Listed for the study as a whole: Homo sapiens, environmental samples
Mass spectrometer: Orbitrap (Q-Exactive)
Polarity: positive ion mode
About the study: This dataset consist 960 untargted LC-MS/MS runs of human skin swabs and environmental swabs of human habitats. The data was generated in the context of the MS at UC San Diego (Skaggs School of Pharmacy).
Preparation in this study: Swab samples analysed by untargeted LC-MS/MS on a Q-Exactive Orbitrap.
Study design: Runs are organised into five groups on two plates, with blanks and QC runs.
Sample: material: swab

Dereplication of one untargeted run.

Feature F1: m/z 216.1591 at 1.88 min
strong (>30%): 86.0605 [C4H8NO+ loss of C7H14O2] 181.0857 198.1487 [C11H20NO2+ loss of H2O] 216.1593 [C11H22NO3+ precursor]
medium (5-30%): 87.0446 [C4H7O2+ loss of C7H15NO] 95.0496 [C6H7O+ loss of C5H15NO2] 95.0859 [C7H11+ loss of C4H11NO3] 98.0604 [C5H8NO+ loss of C6H14O2] 99.0445 [C5H7O2+ loss of C6H15NO] 111.0807 [C7H11O+ loss of C4H11NO2] 130.1227 [C7H16NO+ loss of C4H6O2] 139.0753 [C8H11O2+ loss of C3H11NO] 143.0702 [C7H11O3+ loss of C4H11N] 183.1016 199.0960 199.1521
weak (<5%): 97.0652 135.0804 155.0700 163.0753 165.0908 182.0892
Interpretation: C11H22NO3+; most likely C11H21NO3 as [M+H]+. No structure assigned. (p = 0.95)

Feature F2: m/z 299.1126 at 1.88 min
strong (>30%): 89.0602 [C4H9O2+] 133.0859 [C6H13O3+ loss of C8H6O4] 194.0573 [C10H10O4+•] 209.0806 [C11H13O4+ loss of C3H6O3] 251.0911 [C13H15O5+ loss of CH4O2] 283.1749
medium (5-30%): 177.1121 178.0624 181.0856 [C10H13O3+ loss of C4H6O4] 182.0573 185.0807 [C9H13O4+ loss of C5H6O3] 192.0779 [C11H12O3+•] 195.0608 195.1013 [C11H15O3+ loss of C3H4O4] 197.0807 [C10H13O4+ loss of C4H6O3] 208.0729 [C11H12O4+•] 220.0727 [C12H12O4+•] 223.0962 [C12H15O4+ loss of C2H4O3] 235.0961 [C13H15O4+ loss of CH2O2 + H2O] 236.0674 [C12H12O5+•] 259.0651 263.0912 [C14H15O5+ loss of 2 H2O]
Interpretation: C14H19O7+; most likely C14H18O7 as [M+H]+. No structure assigned. (p = 0.82)

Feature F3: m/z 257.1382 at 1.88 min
strong (>30%): 133.0648 [C9H9O+ loss of C4H12O4] 137.0597 [C8H9O2+ loss of C5H12O3] 165.0909 [C10H13O2+ loss of C3H8O3]
medium (5-30%): 99.0444 [C5H7O2+ loss of C8H14O3] 105.0702 [C8H9+ loss of C5H12O5] 134.0681 138.0630 153.0545 [C8H9O3+ loss of C5H12O2] 163.0752 [C10H11O2+ loss of C3H10O3] 183.1015 [C10H15O3+ loss of C3H6O2] 185.0807 [C9H13O4+ loss of C4H8O] 223.0545
weak (<5%): 95.0496 97.0288 98.9757 109.0651 123.0806 166.0944 175.0752 181.0855 [C10H13O3+ loss of C3H8O2] 221.1169 [C13H17O3+ loss of 2 H2O] 223.0963
Interpretation: Composition C13H21O5+; not identified further. (p = 0.99)

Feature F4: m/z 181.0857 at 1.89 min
strong (>30%): 93.0703 [C7H9+ loss of C3H4O3] 95.0496 [C6H7O+ loss of C4H6O2] 99.0445 [C5H7O2+ loss of C5H6O] 123.0806 125.0598 [C7H9O2+ loss of C3H4O] 135.0805 [C9H11O+ loss of CH2O2] 163.0752 [C10H11O2+ loss of H2O] 165.0910 181.0858 [C10H13O3+ precursor]
medium (5-30%): 81.0705 [C6H9+ loss of C4H4O3] 95.0859 [C7H11+ loss of C3H2O3] 97.0652 [C6H9O+ loss of C4H4O2] 107.0859 [C8H11+ loss of C2H2O3] 111.0807 [C7H11O+ loss of C3H2O2] 113.9639 119.0857 [C9H11+ loss of CH2O3] 121.0650 [C8H9O+ loss of C2H4O2] 123.0443 [C7H7O2+ loss of C3H6O] 136.0755 137.0598 [C8H9O2+ loss of C2H4O] 137.0961 [C9H13O+ loss of CO2] 153.0908 [C9H13O2+ loss of CO]
Interpretation: Composition C10H13O3+; not identified further. (p = 1.00)

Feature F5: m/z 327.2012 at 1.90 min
strong (>30%): 89.0603 [C4H9O2+] 133.0860 [C6H13O3+ loss of C8H18O5]
medium (5-30%): 90.0635 177.1121 [C8H17O4+ loss of C6H14O4] 283.1750 [C12H27O7+ loss of C2H4O] 327.2035 [C14H31O8+ precursor]
weak (<5%): 87.0447 134.0893 239.1490
Interpretation: Composition C14H31O8+; not identified further. Class: Organooxygen compounds. (p = 1.00)

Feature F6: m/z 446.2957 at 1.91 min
strong (>30%): 89.0602 [C4H9O2+] 133.0860 [C6H13O3+] 401.2378 [C17H37O10+ loss of C2H7N]
medium (5-30%): 87.0445 [C4H7O2+] 101.0601 [C5H9O2+] 134.0893 145.0859 [C7H13O3+] 151.0964 [C6H15O4+] 177.1120 [C8H17O4+] 189.1120 [C9H17O4+] 195.1226 [C8H19O5+] 207.1225 [C9H19O5+] 239.1486 [C10H23O6+] 251.1487 402.2411
weak (<5%): 90.0635 107.0705 163.0965 [C7H15O4+] 295.1755 313.1853 357.2112 [C15H33O9+ loss of C4H11NO] 446.2960 [C19H44NO10+ precursor]
Interpretation: C19H44NO10+; most likely C19H40O10 as [M+NH4]+. No structure assigned. (p = 0.97)

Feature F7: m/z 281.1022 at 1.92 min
strong (>30%): 81.0341 [C5H5O+] 89.0602 [C4H9O2+ loss of C10H8O4] 99.0445 [C5H7O2+ loss of C9H10O4] 133.0861 [C6H13O3+ loss of C8H4O3] 221.0807 [C12H13O4+ loss of C2H4O2] 263.0914 [C14H15O5+ loss of H2O] 265.1420 281.1058
medium (5-30%): 95.0496 [C6H7O+ loss of C8H10O5] 109.0651 [C7H9O+ loss of C7H8O5] 127.0407 177.1147 181.0858 [C10H13O3+ loss of C4H4O3] 191.0702 [C11H11O3+ loss of C3H6O3] 204.0780 [C12H12O3+•] 207.1015 [C12H15O3+ loss of C2H2O3] 209.0805 [C11H13O4+ loss of C3H4O2] 220.0727 [C12H12O4+•] 234.0881 [C13H14O4+•] 235.0960 [C13H15O4+ loss of CH2O2] 247.1326 264.0948
Interpretation: Composition C14H17O6+; not identified further. (p = 0.99)

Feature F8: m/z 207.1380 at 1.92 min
strong (>30%): 85.0290 [C4H5O2+ loss of C9H14] 123.0807 123.1170 [C9H15+ loss of C4H4O2] 149.0961 [C10H13O+ loss of C3H6O] 194.0573 207.1379 [C13H19O2+ precursor]
medium (5-30%): 105.0702 [C8H9+ loss of C5H10O2] 107.0859 [C8H11+ loss of C5H8O2] 109.0651 [C7H9O+ loss of C6H10O] 109.1015 [C8H13+ loss of C5H6O2] 119.0857 [C9H11+ loss of C4H8O2] 121.1014 [C9H13+ loss of C4H6O2] 125.0599 [C7H9O2+ loss of C6H10] 131.0856 [C10H11+ loss of C3H8O2] 133.1012 [C10H13+ loss of C3H6O2] 145.1012 [C11H13+ loss of C2H6O2] 147.0804 [C10H11O+ loss of C3H8O] 147.1168 [C11H15+ loss of C2H4O2] 151.0754 [C9H11O2+ loss of C4H8] 151.1117 [C10H15O+ loss of C3H4O] 178.0624 189.1273 [C13H17O+ loss of H2O]
Interpretation: Composition C13H19O2+; not identified further. (p = 0.99)

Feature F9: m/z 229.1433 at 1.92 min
strong (>30%): 95.0496 [C6H7O+ loss of C6H14O3] 99.0445 [C5H7O2+ loss of C7H14O2] 153.0909 [C9H13O2+ loss of C3H8O2] 169.1222 [C10H17O2+ loss of C2H4O2]
medium (5-30%): 93.0704 [C7H9+ loss of C5H12O4] 95.0860 [C7H11+ loss of C5H10O4] 96.0529 100.0478 109.0651 [C7H9O+ loss of C5H12O3] 133.1012 [C10H13+ loss of C2H8O4] 135.0804 [C9H11O+ loss of C3H10O3] 151.1117 [C10H15O+ loss of C2H6O3] 193.1223 [C12H17O2+ loss of 2 H2O] 211.1327 [C12H19O3+ loss of H2O]
weak (<5%): 107.0859 109.1016 111.0808 [C7H11O+ loss of C5H10O3] 123.0805 152.1154 154.0944 170.1257 175.1115 [C12H15O+ loss of 3 H2O]
Interpretation: C12H21O4+; most likely C12H20O4 as [M+H]+. No structure assigned. (p = 0.96)

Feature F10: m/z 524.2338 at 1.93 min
strong (>30%): 195.1015 [C11H15O3+] 211.0752 [C14H11O2+] 311.1274
medium (5-30%): 163.0753 [C10H11O2+] 196.1050 225.0908 [C15H13O2+] 251.1053 253.0857 [C16H13O3+] 257.0960 [C19H13O+] 265.1222 [C18H17O2+] 269.1170 [C17H17O3+] 275.1063 [C19H15O2+] 293.1167 347.1486 [C19H23O6+ loss of C3H15NO7]
weak (<5%): 85.0290 [C4H5O2+] 97.0289 107.0494 167.0700 [C9H11O3+] 185.0811 233.0955 249.0909 267.1006
Interpretation: C22H38NO13+; most likely C22H34O13 as [M+NH4]+. No structure assigned. (p = 0.97)

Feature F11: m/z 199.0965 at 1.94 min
strong (>30%): 95.0496 [C6H7O+ loss of C4H8O3] 97.0652 [C6H9O+ loss of C4H6O3] 99.0445 [C5H7O2+ loss of C5H8O2] 135.0805 [C9H11O+ loss of CH2O2 + H2O] 140.0468 [C7H8O3+•] 163.0753 [C10H11O2+ loss of 2 H2O] 181.0858 [C10H13O3+ loss of H2O]
medium (5-30%): 81.0704 [C6H9+ loss of C4H6O4] 93.0704 [C7H9+ loss of C3H6O4] 95.0860 [C7H11+ loss of C3H4O4] 96.0529 99.0808 [C6H11O+ loss of C4H4O3] 107.0859 [C8H11+ loss of C2H4O4] 111.0807 [C7H11O+ loss of C3H4O3] 121.0650 [C8H9O+ loss of C2H6O3] 123.0442 [C7H7O2+ loss of C3H8O2] 127.1118 [C8H15O+ loss of C2O3] 139.0754 [C8H11O2+ loss of C2H4O2] 153.0910 [C9H13O2+ loss of CH2O2] 155.0702 [C8H11O3+ loss of C2H4O] 182.0894 183.1378
Interpretation: C10H15O4+; most likely C10H14O4 as [M+H]+. No structure assigned. (p = 0.84)

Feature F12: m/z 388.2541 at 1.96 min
strong (>30%): 89.0602 [C4H9O2+ (*CCOCCO)] 133.0860 [C6H13O3+ (*CCOCCOCCO)]
medium (5-30%): 90.0634 134.0893 177.1120 [C8H17O4+ (*CCOCCOCCOCCO)] 371.2272 [C16H35O9+ loss of NH3] 372.2307
weak (<5%): 87.0446 178.1153 221.1380 283.1749 327.2011
Interpretation: C16H34O9, seen as [M+NH4]+; assigned to Octaethylene glycol, OCCOCCOCCOCCOCCOCCOCCOCCO. Class: Organooxygen compounds. (p = 0.90).
Ranked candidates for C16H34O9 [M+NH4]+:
- 0.90 Octaethylene glycol, OCCOCCOCCOCCOCCOCCOCCOCCO
- 0.10 other
